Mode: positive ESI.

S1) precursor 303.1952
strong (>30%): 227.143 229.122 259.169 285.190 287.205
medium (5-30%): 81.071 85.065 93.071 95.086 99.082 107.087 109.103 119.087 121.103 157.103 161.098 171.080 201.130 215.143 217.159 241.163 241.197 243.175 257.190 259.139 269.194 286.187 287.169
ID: Peaks explained: 259.169 C17H23O2+, 229.122 C15H17O2+, 227.143 C16H19O+, 217.159 C15H21O+, 171.080 C12H11O+, 95.086 C7H11+. Ion formula C19H27O3+; adduct and structure open. Elutes at 4.1 min.

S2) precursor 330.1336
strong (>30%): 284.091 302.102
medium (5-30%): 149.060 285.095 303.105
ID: Peaks explained: 302.102 C16H16NO5+, 284.091 C16H14NO4+. C18H20NO5+; most likely C18H19NO5 as [M+H]+. No structure assigned. Elutes at 3.7 min.

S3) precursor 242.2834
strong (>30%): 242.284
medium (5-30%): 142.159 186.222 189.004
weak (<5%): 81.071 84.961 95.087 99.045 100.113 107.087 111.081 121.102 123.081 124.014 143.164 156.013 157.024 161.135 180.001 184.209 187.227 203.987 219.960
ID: Ion formula C16H36N+; adduct and structure open. Elutes at 2.6 min.

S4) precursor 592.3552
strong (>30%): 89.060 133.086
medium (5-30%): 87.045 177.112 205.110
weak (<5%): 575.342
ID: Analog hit: HO-PEG13-OH | OCCOCCOCCOCCOCCOCCOCCOCCOCCOCCOCCOCCOCCO | [M+NH4]+ | delta -16.0313 | -CH4. That gives C25H50O14 ([M+NH4]+). Treat the relationship as a lead only. Elutes at 2.7 min.

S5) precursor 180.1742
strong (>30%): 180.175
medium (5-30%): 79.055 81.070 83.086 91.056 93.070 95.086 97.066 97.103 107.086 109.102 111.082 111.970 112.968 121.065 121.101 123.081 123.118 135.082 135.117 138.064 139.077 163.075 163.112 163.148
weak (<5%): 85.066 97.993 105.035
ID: Ion formula C12H22N+; adduct and structure open. Possibly formed in the source. Elutes at 3.7 min.

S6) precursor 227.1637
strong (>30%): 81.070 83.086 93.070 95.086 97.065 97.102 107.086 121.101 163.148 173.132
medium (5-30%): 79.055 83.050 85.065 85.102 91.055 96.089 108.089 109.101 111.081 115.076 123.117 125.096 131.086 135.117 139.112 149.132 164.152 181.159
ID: Main product ions: 163.148 C12H19+, 83.086 C6H11+. Level 2: Brassylic acid | C13H24O4 | [M+H-H2O]+ | O=C(O)CCCCCCCCCCCC(=O)O Chain isomers are possible. Elutes at 4.3 min.

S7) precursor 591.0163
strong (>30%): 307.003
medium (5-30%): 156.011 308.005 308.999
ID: Ion formula C20H18Cl2N8NaO4S2+; adduct and structure open. Elutes at 2.6 min.

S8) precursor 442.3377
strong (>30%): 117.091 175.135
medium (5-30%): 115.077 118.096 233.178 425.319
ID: Ion formula C21H48NO8+; adduct and structure open. This ion alone may not settle the call. Elutes at 3.6 min.

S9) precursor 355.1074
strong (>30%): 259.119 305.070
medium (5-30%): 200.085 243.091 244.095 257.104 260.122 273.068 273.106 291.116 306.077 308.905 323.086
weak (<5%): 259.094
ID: Fragment formulas: 305.070 C13H13N4O3S+, 259.119 C13H15N4O2+, 257.104 C13H13N4O2+, 243.091 C9H15N4O2S+. C14H19N4O5S+; most likely C14H18N4O5S as [M+H]+. No structure assigned. Elutes at 3.6 min.

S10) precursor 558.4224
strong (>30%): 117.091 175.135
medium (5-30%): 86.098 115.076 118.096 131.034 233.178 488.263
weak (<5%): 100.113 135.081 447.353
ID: Fragment formulas: 135.081 C9H11O+, 131.034 C5H7O4+, 117.091 C6H13O2+, 115.076 C6H11O2+. Ion formula C27H60NO10+; adduct and structure open. Elutes at 4.2 min.

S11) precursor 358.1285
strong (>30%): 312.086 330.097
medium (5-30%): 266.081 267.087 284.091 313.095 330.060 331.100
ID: C19H20NO6+; most likely C19H19NO6 as [M+H]+. No structure assigned. Elutes at 3.7 min.
Possible structures for C19H19NO6 [M+H]+ (probability): CCOC(=O)c1cn2c(cc1=O)-c1cc3c(cc1CC2)OCC(O)CO3 (10%) | not listed (90%)

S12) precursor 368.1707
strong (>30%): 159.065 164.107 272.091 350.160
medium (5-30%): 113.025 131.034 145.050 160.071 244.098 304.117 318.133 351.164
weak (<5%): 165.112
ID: C18H26NO7+; most likely C18H25NO7 as [M+H]+. No structure assigned. Elutes at 2.0 min.

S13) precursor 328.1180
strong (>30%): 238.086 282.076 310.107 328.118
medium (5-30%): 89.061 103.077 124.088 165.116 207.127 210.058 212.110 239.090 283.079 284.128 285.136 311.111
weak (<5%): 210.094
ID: Fragments: 310.107 C18H16NO4+, 238.086 C15H12NO2+. C18H18NO5+; most likely C18H17NO5 as [M+H]+. No structure assigned. Elutes at 2.1 min.

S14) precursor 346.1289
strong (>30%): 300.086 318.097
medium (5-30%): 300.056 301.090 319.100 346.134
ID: C18H20NO6+; most likely C18H19NO6 as [M+H]+. No structure assigned. Elutes at 3.2 min.

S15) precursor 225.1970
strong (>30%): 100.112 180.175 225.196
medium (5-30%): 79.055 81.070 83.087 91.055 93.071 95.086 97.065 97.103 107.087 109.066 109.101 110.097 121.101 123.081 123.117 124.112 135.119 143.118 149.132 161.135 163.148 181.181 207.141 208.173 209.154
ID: Assigned ions: 180.175 C12H22N+, 100.112 C6H14N+, 95.086 C7H11+. Ion formula C13H25N2O+; adduct and structure open. Elutes at 4.1 min.

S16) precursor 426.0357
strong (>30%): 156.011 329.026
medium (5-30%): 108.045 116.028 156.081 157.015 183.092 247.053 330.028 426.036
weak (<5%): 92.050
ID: Fragments: 156.011 C6H6NO2S+, 108.045 C6H6NO+. C15H16N5O4S3+; most likely C15H15N5O4S3 as [M+H]+. No structure assigned. Elutes at 3.3 min.
Possible structures for C15H15N5O4S3 [M+H]+ (probability): Cc1nnc(NS(=O)(=O)c2ccc(NS(=O)(=O)c3ccc(N)cc3)cc2)s1 (in silico) (22%) | not listed (78%)

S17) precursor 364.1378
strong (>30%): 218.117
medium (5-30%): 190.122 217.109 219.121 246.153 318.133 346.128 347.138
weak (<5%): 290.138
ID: C18H22NO7+; most likely C18H21NO7 as [M+H]+. No structure assigned. Elutes at 3.8 min.

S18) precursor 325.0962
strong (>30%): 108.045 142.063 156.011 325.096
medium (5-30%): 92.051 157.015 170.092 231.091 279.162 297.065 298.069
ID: C13H17N4O4S+; most likely C13H16N4O4S as [M+H]+. No structure assigned. Likely class: Benzene and substituted derivatives. Elutes at 3.6 min.
Possible structures for C13H16N4O4S [M+H]+ (probability): CCOc1nc(NS(=O)(=O)c2ccc(N)cc2)cc(OC)n1 (in silico) (9%) | CCOc1cc(NS(=O)(=O)c2ccc(N)cc2)nc(OC)n1 (in silico) (5%) | CCOc1cc(OC)nc(NS(=O)(=O)c2ccc(N)cc2)n1 (in silico) (3%) | not listed (83%)

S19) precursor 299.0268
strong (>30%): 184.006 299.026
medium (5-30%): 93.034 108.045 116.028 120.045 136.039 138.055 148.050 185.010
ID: Fragment formulas: 184.006 C7H6NO3S+, 148.050 C7H6N3O+, 136.039 C7H6NO2+, 120.045 C7H6NO+, 116.028 C3H6N3S+, 93.034 C6H5O+. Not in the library, but it fragments like sulfamethizole (Cc1nnc(NS(=O)(=O)c2ccc(N)cc2)s1) offset by +27.9949 = +CO. That gives C10H10N4O3S2 ([M+H]+). Treat the relationship as a lead only. Elutes at 2.4 min.

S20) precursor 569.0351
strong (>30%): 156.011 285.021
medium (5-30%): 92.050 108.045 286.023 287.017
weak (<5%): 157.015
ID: Fragment formulas: 108.045 C6H6NO+, 92.050 C6H6N+. Ion formula C20H19Cl2N8O4S2+; adduct and structure open. Elutes at 2.6 min.

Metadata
Instrument: Orbitrap (Q-Exactive)
Preparation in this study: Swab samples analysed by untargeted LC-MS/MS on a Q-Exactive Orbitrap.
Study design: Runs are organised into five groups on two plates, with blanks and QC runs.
This injection: run type: pooled QC
